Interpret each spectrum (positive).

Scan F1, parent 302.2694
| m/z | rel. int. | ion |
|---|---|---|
| 67.0546 | 12 | C5H7+ |
| 69.0701 | 22 | C5H9+ |
| 80.9481 | 10 |  |
| 81.0701 | 27 | C6H9+ |
| 83.0858 | 13 | C6H11+ |
| 85.1013 | 36 | C6H13+ |
| 90.9766 | 26 |  |
| 95.0856 | 28 | C7H11+ |
| 97.1014 | 23 | C7H13+ |
| 107.0857 | 18 | C8H11+ |
| 109.1014 | 18 | C8H13+ |
| 111.1171 | 17 | C8H15+ |
| 113.0963 | 42 | C7H13O+ |
| 119.0859 | 15 | C9H11+ |
| 121.1015 | 18 | C9H13+ |
| 123.1171 | 14 | C9H15+ |
| 133.1016 | 18 | C10H13+ |
| 147.1175 | 11 | C11H15+ |
| 217.1953 | 22 | C16H25+ (loss of CH11NO3) |
| 235.2057 | 18 | C16H27O+ (loss of CH9NO2) |
| 271.2269 | 100 | C16H31O3+ (loss of CH5N) |
| 272.2303 | 20 |  |
Result: Likely formula C17H32O3 ([M+NH4]+, ion C17H36NO3+). Estimated probability 0.96. It comes off at 381 s.
Candidates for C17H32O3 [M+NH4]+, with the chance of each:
methyl 10-oxohexadecanoate, CCCCCCC(=O)CCCCCCCCC(=O)OC (in silico), p=0.11
none of these, p=0.89

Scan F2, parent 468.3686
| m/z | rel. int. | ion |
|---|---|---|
| 60.0813 | 10 | C3H10N+ |
| 67.0547 | 5 | C5H7+ |
| 68.9225 | 3 |  |
| 69.0703 | 4 |  |
| 81.0701 | 7 | C6H9+ |
| 83.0857 | 5 | C6H11+ |
| 85.0286 | 100 | C4H5O2+ |
| 86.0320 | 4 |  |
| 91.8891 | 6 |  |
| 95.0856 | 9 | C7H11+ |
| 105.0701 | 4 |  |
| 109.1013 | 5 | C8H13+ |
| 121.1016 | 4 |  |
| 128.9540 | 6 |  |
| 135.1172 | 4 |  |
| 144.1024 | 4 |  |
| 145.0500 | 5 | C6H9O4+ |
| 397.3100 | 17 | C27H41O2+ (loss of H9NO3) |
| 398.3127 | 5 |  |
| 415.3200 | 5 |  |
| 449.1805 | 4 |  |
| 468.3688 | 32 | C27H50NO5+ (precursor) |
Result: CAR 20:2;O, C27H49NO5, [M+H]+; acylcarnitine by its class-specific fragments. It comes off at 306 s.

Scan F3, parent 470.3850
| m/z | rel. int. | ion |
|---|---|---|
| 60.0813 | 11 | C3H10N+ |
| 69.0702 | 6 | C5H9+ |
| 74.9085 | 3 |  |
| 81.0702 | 4 |  |
| 85.0286 | 100 | C4H5O2+ |
| 86.0320 | 5 |  |
| 90.9046 | 4 |  |
| 123.0423 | 4 |  |
| 158.1870 | 4 |  |
| 179.1976 | 3 |  |
| 233.2012 | 4 |  |
| 239.2816 | 4 |  |
| 310.7473 | 4 |  |
| 317.1252 | 4 |  |
| 317.2065 | 9 |  |
| 435.1101 | 4 |  |
| 447.4126 | 4 |  |
| 470.3843 | 37 | C27H52NO5+ (precursor) |
Result: Fragments are those of a acylcarnitine. Mass fits CAR 20:1;O, C27H51NO5, as [M+H]+. Only the carbons, unsaturation and extra oxygens of the chain are known. It comes off at 322 s.

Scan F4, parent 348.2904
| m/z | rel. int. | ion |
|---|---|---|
| 55.0548 | 9 | C4H7+ |
| 62.0605 | 100 | C2H8NO+ |
| 67.0546 | 16 | C5H7+ |
| 69.0702 | 14 | C5H9+ |
| 79.0544 | 10 | C6H7+ |
| 81.0701 | 24 | C6H9+ |
| 91.0544 | 10 | C7H7+ |
| 93.0700 | 20 | C7H9+ |
| 95.0857 | 21 | C7H11+ |
| 105.0700 | 11 | C8H9+ |
| 107.0857 | 19 | C8H11+ |
| 119.0857 | 22 | C9H11+ |
| 121.1015 | 12 | C9H13+ |
| 123.0808 | 16 | C8H11O+ |
| 133.1016 | 18 | C10H13+ |
| 135.1173 | 10 | C10H15+ |
| 145.1017 | 8 | C11H13+ |
| 147.1172 | 13 | C11H15+ |
| 179.1436 | 28 | C12H19O+ |
| 203.1800 | 10 | C15H23+ |
| 245.2266 | 9 | C18H29+ |
| 269.2264 | 8 | C20H29+ (loss of C2H9NO2) |
Result: [M+H]+ of NAE 20:4, C22H37NO2 (rule-based lipid annotation). It comes off at 355 s.

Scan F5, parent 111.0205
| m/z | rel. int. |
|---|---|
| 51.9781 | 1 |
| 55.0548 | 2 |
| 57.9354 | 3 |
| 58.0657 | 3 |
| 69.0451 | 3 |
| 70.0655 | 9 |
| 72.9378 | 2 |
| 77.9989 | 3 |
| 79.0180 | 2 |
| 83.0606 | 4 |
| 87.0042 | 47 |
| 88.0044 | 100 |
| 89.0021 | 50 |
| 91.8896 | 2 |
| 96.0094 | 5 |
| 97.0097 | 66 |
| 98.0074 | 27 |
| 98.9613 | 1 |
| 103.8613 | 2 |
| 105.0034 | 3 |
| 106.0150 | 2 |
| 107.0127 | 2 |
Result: Not annotated. It comes off at 360 s.

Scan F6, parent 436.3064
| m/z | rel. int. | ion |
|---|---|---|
| 79.0544 | 10 | C6H7+ |
| 81.0701 | 11 | C6H9+ |
| 143.0860 | 10 | C11H11+ |
| 145.1015 | 13 | C11H13+ |
| 157.1013 | 9 | C12H13+ |
| 159.1170 | 15 | C12H15+ |
| 169.1012 | 11 | C13H13+ |
| 171.1172 | 10 | C13H15+ |
| 173.1329 | 55 | C13H17+ |
| 199.1487 | 100 | C15H19+ |
| 200.1521 | 20 |  |
| 201.1644 | 20 | C15H21+ |
| 223.1486 | 13 | C17H19+ |
| 225.1639 | 67 | C17H21+ |
| 226.1674 | 11 |  |
| 239.1796 | 15 | C18H23+ |
| 243.1745 | 45 | C17H23O+ |
| 244.1780 | 8 |  |
| 249.1642 | 15 |  |
| 267.1745 | 22 |  |
| 285.1851 | 32 |  |
| 303.1962 | 8 | C19H27O3+ |
Result: [M+NH4]+ of Simvastatin (C25H38O5); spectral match. C(=O)(OC1CC(C)C=C2C=CC(C)C(CCC3CC(O)CC(=O)O3)C21)C(C)(C)CC. It comes off at 341 s.

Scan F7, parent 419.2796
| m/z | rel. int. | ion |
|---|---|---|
| 79.0545 | 11 | C6H7+ |
| 80.9481 | 23 |  |
| 81.0701 | 12 | C6H9+ |
| 90.9767 | 31 |  |
| 143.0860 | 15 | C11H11+ |
| 145.1016 | 13 | C11H13+ |
| 159.1172 | 14 | C12H15+ |
| 171.1168 | 15 | C13H15+ |
| 173.1329 | 60 | C13H17+ |
| 199.1488 | 100 | C15H19+ |
| 200.1524 | 16 |  |
| 201.1644 | 19 | C15H21+ |
| 216.9231 | 16 |  |
| 223.1484 | 11 | C17H19+ |
| 225.1640 | 49 | C17H21+ |
| 226.1669 | 13 |  |
| 226.9519 | 11 |  |
| 239.1797 | 12 | C18H23+ |
| 243.1746 | 31 | C17H23O+ |
| 249.1637 | 18 |  |
| 267.1749 | 14 |  |
| 285.1851 | 21 | C19H25O2+ |
Result: C25H38O5, [M+H]+: Simvastatin or an isomer (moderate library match). CCC(C)(C)C(=O)OC1CC(C)C=C2C=CC(C)C(CCC3CC(O)CC(=O)O3)C21. It comes off at 340 s.

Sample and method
Source: Homo sapiens
Instrument: Q Exactive
Preparation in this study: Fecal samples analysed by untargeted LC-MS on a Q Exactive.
Material: feces
Clinical group: inflammatory bowel disease
Data set: IBD Stool Samples Metabolomics
Tags: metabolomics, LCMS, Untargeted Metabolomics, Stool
